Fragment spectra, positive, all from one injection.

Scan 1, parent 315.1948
strong (>30%): 269.1900 [C19H25O+ loss of CH2O2] 315.1964 [C20H27O3+ precursor]
medium (5-30%): 85.0652 [C5H9O+] 147.0809 [C10H11O+] 161.0968 [C11H13O+] 187.1127 [C13H15O+] 213.1286 227.1446 251.1797 [C19H23+ loss of CH2O2 + H2O] 297.1861 [C20H25O2+ loss of H2O]
Interpretation: Ion formula C20H27O3+; adduct and structure open. Confidence 1.00. RT = 5.0 min.
Ranked candidates: 0.12 CC(C)c1ccc2c(c1)C(=O)CC1C(C)(C(=O)O)CCCC21C as [M+H]+ | 0.09 CC(C)(O)c1ccc2c(c1)C(O)CC1C(C)(C(=O)O)CCCC21C as [M+H-H2O]+ | 0.05 12-Oxograndiflorenic acid, C=C1CC23CCC4C(C)(C(=O)O)CCCC4(C)C2=CC(=O)C1C3 as [M+H]+ | 0.04 CC(C)c1ccc2c(c1)C(OO)CC1C(C)(C(=O)O)CCCC21C as [M+H-H2O]+ | 0.70 other

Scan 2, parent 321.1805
strong (>30%): 108.0808 [C7H10N+] 126.0914 [C7H12NO+] 150.0914 [C9H12NO+] 168.1020 [C9H14NO2+] 178.0863 [C10H12NO2+] 275.1753 [C16H23N2O2+ loss of CH2O2]
medium (5-30%): 83.0857 [C6H11+] 136.0757 [C8H10NO+] 196.0968 [C10H14NO3+] 303.1700 [C17H23N2O3+ loss of H2O]
Interpretation: C17H25N2O4+; most likely C17H24N2O4 as [M+H]+. No structure assigned. Confidence 0.92. RT = 3.7 min

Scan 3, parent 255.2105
strong (>30%): 255.2107 [C19H27+ precursor]
medium (5-30%): 81.0701 [C6H9+] 109.1013 [C8H13+] 131.0855 [C10H11+] 133.1011 [C10H13+] 145.1014 [C11H13+] 147.1172 [C11H15+] 159.1169 [C12H15+ loss of C7H12] 173.1326 [C13H17+ loss of C6H10] 209.1328
Interpretation: Ion formula C19H27+; adduct and structure open. Confidence 1.00. RT = 4.5 min.
Ranked candidates for C19H30O2 [M+H-2H2O]+: 0.06 CC12C=CCC1C1C(O)CC3CC(O)CCC3(C)C1CC2 | 0.05 CC12CCC3C(CCC4CC(O)CCC43C)C1=CCC2O | 0.89 other

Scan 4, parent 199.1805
strong (>30%): 74.0968 [C4H12N+] 199.1807 [C11H23N2O+ precursor]
medium (5-30%): 73.9513 86.0967 [C5H12N+] 100.0758 [C5H10NO+ loss of C6H13N] 128.9507 135.9465 146.9619 180.1019
weak (<5%): 109.0644 [C7H9O+ loss of C4H14N2]
Interpretation: C11H23N2O+; most likely C11H22N2O as [M+H]+. No structure assigned. Class: Organic carbonic acids and derivatives. Confidence 0.96. RT = 1.3 min.
Ranked candidates for C11H22N2O [M+H]+: 0.18 3-cyclohexyl-1,1-diethylurea, CCN(CC)C(=O)NC1CCCCC1 | 0.82 other

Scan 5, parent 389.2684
strong (>30%): 147.1169 [C11H15+] 193.1225 [C12H17O2+] 335.2372 [C24H31O+ loss of 3 H2O] 353.2480 [C24H33O2+ loss of 2 H2O] 371.2585 [C24H35O3+ loss of H2O] 389.2690 [C24H37O4+ precursor]
medium (5-30%): 95.0856 [C7H11+] 121.1012 [C9H13+] 133.1012 [C10H13+] 175.1121 [C12H15O+]
Interpretation: Ion formula C24H37O4+; adduct and structure open. Class: Steroids and steroid derivatives. Confidence 1.00. RT = 5.0 min.
Ranked candidates: 0.30 CC(CCC(=O)O)C1CCC2C3C(=O)C(O)C4CC(O)CCC4(C)C3CCC12C as [M+H-H2O]+ | 0.07 9(11),(5beta)-Cholenic acid-3alpha-ol-12-one, CC(CCC(=O)O)C1CCC2C3CCC4CC(O)CCC4(C)C3=CC(=O)C12C as [M+H]+ | 0.05 3beta-Hydroxy-11-oxo-5beta-chol-8-en-24-oic Acid, CC(CCC(=O)O)C1CCC2C3=C(C(=O)CC21C)C1(C)CCC(O)CC1CC3 as [M+H]+ | 0.04 3,6-Diketocholanic acid, CC(CCC(=O)O)C1CCC2C3CC(=O)C4CC(=O)CCC4(C)C3CCC12C as [M+H]+ | 0.54 other

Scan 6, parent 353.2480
strong (>30%): 353.2488 [C24H33O2+ precursor]
medium (5-30%): 81.0700 [C6H9+] 95.0857 [C7H11+] 145.1013 [C11H13+] 147.1170 [C11H15+] 157.1013 [C12H13+] 159.1173 [C12H15+] 197.1330 [C15H17+] 211.1484 [C16H19+] 335.2372 [C24H31O+ loss of H2O]
Interpretation: Ion formula C24H33O2+; adduct and structure open. Class: Steroids and steroid derivatives. May be an in-source fragment. Confidence 0.99. RT = 4.2 min

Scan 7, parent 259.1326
strong (>30%): 165.0911 [C10H13O2+ loss of C6H6O] 189.0911 [C12H13O2+ loss of C4H6O] 215.1069 [C14H15O2+ loss of C2H4O] 217.1227 [C14H17O2+ loss of C2H2O] 231.1381 [C15H19O2+ loss of CO] 241.1225 [C16H17O2+ loss of H2O] 259.1329 [C16H19O3+ precursor]
medium (5-30%): 151.0758 [C9H11O2+] 203.1067 [C13H15O2+ loss of C3H4O] 226.0990 [C15H14O2+•]
Interpretation: Ion formula C16H19O3+; adduct and structure open. Confidence 1.00. RT = 5.0 min

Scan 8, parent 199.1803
strong (>30%): 74.0967 [C4H12N+] 86.0966 [C5H12N+] 100.0758 [C5H10NO+ loss of C6H13N]
medium (5-30%): 72.0812 [C4H10N+] 128.9508 199.1808 [C11H23N2O+ precursor]
Interpretation: C11H23N2O+; most likely C11H22N2O as [M+H]+. No structure assigned. Confidence 0.93. RT = 2.0 min.
Ranked candidates for C11H22N2O [M+H]+: 0.35 3-cyclohexyl-1,1-diethylurea, CCN(CC)C(=O)NC1CCCCC1 | 0.65 other

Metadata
Organism: Rattus norvegicus
Instrument: Q Exactive
Preparation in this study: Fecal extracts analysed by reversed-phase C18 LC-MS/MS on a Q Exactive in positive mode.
Sample: setting: normal light-dark cycle; material: feces; treatment: prebiotic diet
Dataset: ONR Primary - Rat - fecal
Accession: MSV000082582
